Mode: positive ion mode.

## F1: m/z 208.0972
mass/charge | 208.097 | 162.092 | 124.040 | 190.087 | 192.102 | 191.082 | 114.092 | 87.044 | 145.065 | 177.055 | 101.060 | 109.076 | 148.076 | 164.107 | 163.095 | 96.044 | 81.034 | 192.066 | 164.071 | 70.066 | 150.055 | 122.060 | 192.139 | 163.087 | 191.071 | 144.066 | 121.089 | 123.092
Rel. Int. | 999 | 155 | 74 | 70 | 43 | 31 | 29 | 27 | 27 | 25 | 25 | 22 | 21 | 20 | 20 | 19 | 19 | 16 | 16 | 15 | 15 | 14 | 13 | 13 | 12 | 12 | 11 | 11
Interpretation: Ion formula C11H14NO3+; adduct and structure open. Observed at 0.4 min.
Peak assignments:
70.066: C4H8N+
81.034: C5H5O+
87.044: C4H7O2+
96.044: C5H6NO+
101.060: C5H9O2+
122.060: C7H8NO+ (loss of C4H6O2)
124.040: C6H6NO2+ (loss of C5H8O)
144.066: C6H10NO3+ (loss of C5H4)
145.065: C10H9O+ (loss of CH5NO2)
148.076: C9H10NO+ (loss of C2H4O2)
150.055: C8H8NO2+ (loss of C3H6O)
162.092: C10H12NO+ (loss of CH2O2)
164.071: C9H10NO2+ (loss of C2H4O)
164.107: C10H14NO+ (loss of CO2)
177.055: C10H9O3+ (loss of CH5N)
190.087: C11H12NO2+ (loss of H2O)
191.071: C11H11O3+ (loss of NH3)
192.066: C10H10NO3+ (loss of CH4)
208.097: C11H14NO3+ (precursor)

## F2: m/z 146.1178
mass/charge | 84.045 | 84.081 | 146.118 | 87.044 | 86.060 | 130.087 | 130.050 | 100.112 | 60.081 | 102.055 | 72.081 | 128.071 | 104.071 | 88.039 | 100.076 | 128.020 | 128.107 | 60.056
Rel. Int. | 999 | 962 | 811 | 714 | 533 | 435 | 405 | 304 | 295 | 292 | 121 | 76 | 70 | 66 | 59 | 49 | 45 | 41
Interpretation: Ion formula C7H16NO2+; adduct and structure open. Observed at 0.4 min.
Peak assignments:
60.081: C3H10N+ (loss of C4H6O2)
72.081: C4H10N+ (loss of C3H6O2)
84.045: C4H6NO+ (loss of C3H10O)
84.081: C5H10N+ (loss of C2H6O2)
86.060: C4H8NO+ (loss of C3H8O)
87.044: C4H7O2+ (loss of C3H9N)
88.039: C3H6NO2+ (loss of C4H10)
100.076: C5H10NO+ (loss of C2H6O)
100.112: C6H14N+ (loss of CH2O2)
102.055: C4H8NO2+ (loss of C3H8)
104.071: C4H10NO2+ (loss of C3H6)
128.107: C7H14NO+ (loss of H2O)
130.087: C6H12NO2+ (loss of CH4)
146.118: C7H16NO2+ (precursor)

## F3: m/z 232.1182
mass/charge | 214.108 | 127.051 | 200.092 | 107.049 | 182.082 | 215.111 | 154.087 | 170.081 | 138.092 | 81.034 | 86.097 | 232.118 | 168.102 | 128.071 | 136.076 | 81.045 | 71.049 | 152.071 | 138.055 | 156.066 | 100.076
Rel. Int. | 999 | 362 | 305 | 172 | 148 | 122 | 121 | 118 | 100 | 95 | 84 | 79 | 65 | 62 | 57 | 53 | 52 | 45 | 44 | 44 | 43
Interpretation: C10H18NO5+; most likely C10H17NO5 as [M+H]+. No structure assigned. Observed at 0.4 min.
Chance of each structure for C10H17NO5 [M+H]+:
COC1=C(NCCO)CC(O)(CO)CC1=O: 42%
CC1(O)CC(N(CCO)CCO)=C(O)C1=O: 7%
other: 51%
Peak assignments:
71.049: C4H7O+
81.034: C5H5O+
86.097: C5H12N+
100.076: C5H10NO+
107.049: C7H7O+
128.071: C6H10NO2+
136.076: C8H10NO+ (loss of C2H8O4)
138.055: C7H8NO2+ (loss of C3H10O3)
138.092: C8H12NO+ (loss of C2H6O4)
152.071: C8H10NO2+ (loss of C2H8O3)
154.087: C8H12NO2+ (loss of C2H6O3)
156.066: C7H10NO3+ (loss of C3H8O2)
168.102: C9H14NO2+ (loss of CH2O2 + H2O)
170.081: C8H12NO3+ (loss of C2H6O2)
182.082: C9H12NO3+ (loss of CH6O2)
200.092: C9H14NO4+ (loss of CH4O)
214.108: C10H16NO4+ (loss of H2O)
232.118: C10H18NO5+ (precursor)

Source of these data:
Organism: Homo sapiens
Instrument: Q Exactive
Study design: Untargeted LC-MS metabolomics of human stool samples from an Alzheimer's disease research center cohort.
Material: stool
Study: U19 Stanford ADRC Samples
